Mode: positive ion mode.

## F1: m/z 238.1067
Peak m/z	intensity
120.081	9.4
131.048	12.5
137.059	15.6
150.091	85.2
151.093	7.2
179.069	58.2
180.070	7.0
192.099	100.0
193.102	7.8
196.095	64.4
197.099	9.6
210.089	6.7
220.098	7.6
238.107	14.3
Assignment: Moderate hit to N-Acetyl-O-methyltyrosine, COc1ccc(CC(NC(C)=O)C(=O)O)cc1; C12H15NO4 as [M+H]+. The formula is firmer than the structure. Belongs to Organic acids and derivatives > Carboxylic acids and derivatives. Retention 158 s.
Peaks:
- 238.107 = C12H16NO4+ precursor
- 196.095 = C10H14NO3+ (loss of C2H2O)
- 192.099 = C11H14NO2+ (loss of CH2O2)
- 179.069 = C10H11O3+ (loss of C2H5NO)
- 150.091 = C9H12NO+ (loss of C3H4O3)
- 137.059 = C8H9O2+

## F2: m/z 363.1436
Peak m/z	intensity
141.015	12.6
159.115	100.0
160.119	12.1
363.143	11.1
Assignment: Composition C19H23O7+; not identified further. Estimated probability 0.98. Retention 163 s.
Peaks:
- 363.143 = C19H23O7+ precursor
- 159.115 = C12H15+

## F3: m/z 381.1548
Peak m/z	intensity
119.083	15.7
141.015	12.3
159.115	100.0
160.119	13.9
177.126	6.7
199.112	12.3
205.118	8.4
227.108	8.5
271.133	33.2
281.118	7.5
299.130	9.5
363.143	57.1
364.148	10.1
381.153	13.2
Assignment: Composition C19H25O8+; not identified further. Estimated probability 0.99. Retention 165 s.
Peaks:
- 381.153 = C19H25O8+ precursor
- 363.143 = C19H23O7+ (loss of H2O)
- 271.133 = C17H19O3+
- 205.118 = C13H17O2+
- 199.112 = C14H15O+
- 177.126 = C12H17O+
- 159.115 = C12H15+
- 141.015 = C6H5O4+
- 119.083 = C9H11+

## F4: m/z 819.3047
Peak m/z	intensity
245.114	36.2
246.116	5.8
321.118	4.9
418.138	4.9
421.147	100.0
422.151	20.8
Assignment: C38H52NaO18+; most likely C19H26O9 as [2M+Na]+. No structure assigned. Another ion of the same compound would help confirm this. Estimated probability 0.93. Retention 166 s.
Peaks:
- 321.118 = C13H21O9+

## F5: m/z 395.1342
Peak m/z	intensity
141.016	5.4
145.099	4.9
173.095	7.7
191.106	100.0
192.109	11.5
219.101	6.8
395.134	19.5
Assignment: Composition C19H23O9+; not identified further. Estimated probability 0.92. Retention 167 s.
Chance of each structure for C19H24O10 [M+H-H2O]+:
- 0.30 CC(Cc1ccc(C(C)C(=O)OC2OC(C(=O)O)C(O)C(O)C2O)cc1)C(=O)O
- 0.70 something else
Peaks:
- 395.134 = C19H23O9+ precursor
- 219.101 = C13H15O3+
- 191.106 = C12H15O2+
- 173.095 = C12H13O+
- 145.099 = C11H13+
- 141.016 = C6H5O4+

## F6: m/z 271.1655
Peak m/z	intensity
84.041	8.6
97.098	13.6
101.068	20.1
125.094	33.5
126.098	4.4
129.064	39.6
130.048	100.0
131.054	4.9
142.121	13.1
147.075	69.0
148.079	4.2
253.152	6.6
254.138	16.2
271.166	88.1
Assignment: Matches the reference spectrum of FA 8:1 amide of glutamine: C13H22N2O4, ion [M+H]+. (N-acyl amide). Retention 168 s.
Peaks:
- 271.166 = C13H23N2O4+ precursor
- 254.138 = C13H20NO4+ (loss of NH3)
- 253.152 = C13H21N2O3+ (loss of H2O)
- 147.075 = C5H11N2O3+
- 142.121 = C8H16NO+
- 130.048 = C5H8NO3+
- 129.064 = C5H9N2O2+
- 125.094 = C8H13O+

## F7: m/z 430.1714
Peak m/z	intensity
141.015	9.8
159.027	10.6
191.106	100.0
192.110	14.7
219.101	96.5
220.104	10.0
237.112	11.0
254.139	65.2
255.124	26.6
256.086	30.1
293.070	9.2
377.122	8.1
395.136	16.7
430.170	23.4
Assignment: Composition C19H28NO10+; not identified further. Estimated probability 0.98. Retention 168 s.
Peaks:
- 430.170 = C19H28NO10+ precursor
- 377.122 = C19H21O8+ (loss of 2 H2O + NH3)
- 219.101 = C13H15O3+
- 191.106 = C12H15O2+
- 159.027 = C6H7O5+

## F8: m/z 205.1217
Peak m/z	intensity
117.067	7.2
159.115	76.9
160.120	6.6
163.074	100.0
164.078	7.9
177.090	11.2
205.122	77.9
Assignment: Composition C13H17O2+; not identified further. Class: Phenylpropanoic acids. Estimated probability 1.00. Retention 183 s.
Peaks:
- 205.122 = C13H17O2+ precursor
- 177.090 = C11H13O2+ (loss of C2H4)
- 163.074 = C10H11O2+ (loss of C3H6)
- 159.115 = C12H15+ (loss of CH2O2)

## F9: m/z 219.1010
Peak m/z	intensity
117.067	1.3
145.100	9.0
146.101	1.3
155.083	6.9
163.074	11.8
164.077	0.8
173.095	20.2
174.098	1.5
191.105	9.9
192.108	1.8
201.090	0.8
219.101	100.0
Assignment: Composition C13H15O3+; not identified further. Class: Phenylpropanoic acids. Estimated probability 1.00. Retention 185 s.
Peaks:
- 219.101 = C13H15O3+ precursor
- 201.090 = C13H13O2+ (loss of H2O)
- 191.105 = C12H15O2+ (loss of CO)
- 173.095 = C12H13O+ (loss of CH2O2)
- 163.074 = C10H11O2+ (loss of C3H4O)
- 155.083 = C12H11+ (loss of CH2O2 + H2O)
- 145.100 = C11H13+ (loss of C2H2O3)

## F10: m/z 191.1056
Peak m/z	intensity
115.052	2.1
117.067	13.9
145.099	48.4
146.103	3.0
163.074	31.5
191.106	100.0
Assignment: Composition C12H15O2+; not identified further. Possibly formed in the source. Estimated probability 1.00. Retention 185 s.
Peaks:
- 191.106 = C12H15O2+ precursor
- 163.074 = C10H11O2+ (loss of C2H4)
- 145.099 = C11H13+ (loss of CH2O2)
- 117.067 = C9H9+ (loss of C3H6O2)
- 115.052 = C9H7+ (loss of C3H8O2)

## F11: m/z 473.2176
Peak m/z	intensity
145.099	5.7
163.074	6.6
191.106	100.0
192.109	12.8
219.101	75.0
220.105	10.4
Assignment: Composition C26H33O8+; not identified further. Class: Phenylpropanoic acids. Estimated probability 0.98. Retention 185 s.
Peaks:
- 219.101 = C13H15O3+
- 191.106 = C12H15O2+
- 163.074 = C10H11O2+
- 145.099 = C11H13+

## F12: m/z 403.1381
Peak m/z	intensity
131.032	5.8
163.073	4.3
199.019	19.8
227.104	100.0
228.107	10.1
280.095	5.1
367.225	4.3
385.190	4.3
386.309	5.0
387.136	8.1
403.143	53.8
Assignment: No confident match or formula. Retention 202 s.

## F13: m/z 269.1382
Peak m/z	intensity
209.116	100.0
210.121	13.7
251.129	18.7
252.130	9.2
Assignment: Composition C14H21O5+; not identified further. Another ion of the same compound would help confirm this. Estimated probability 0.92. Retention 205 s.
Peaks:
- 209.116 = C12H17O3+ (loss of C2H4O2)

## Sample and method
Species: Homo sapiens
Acquired on: maXis
Material: urine
Clinical group: healthy
Study: DrugMetabolism
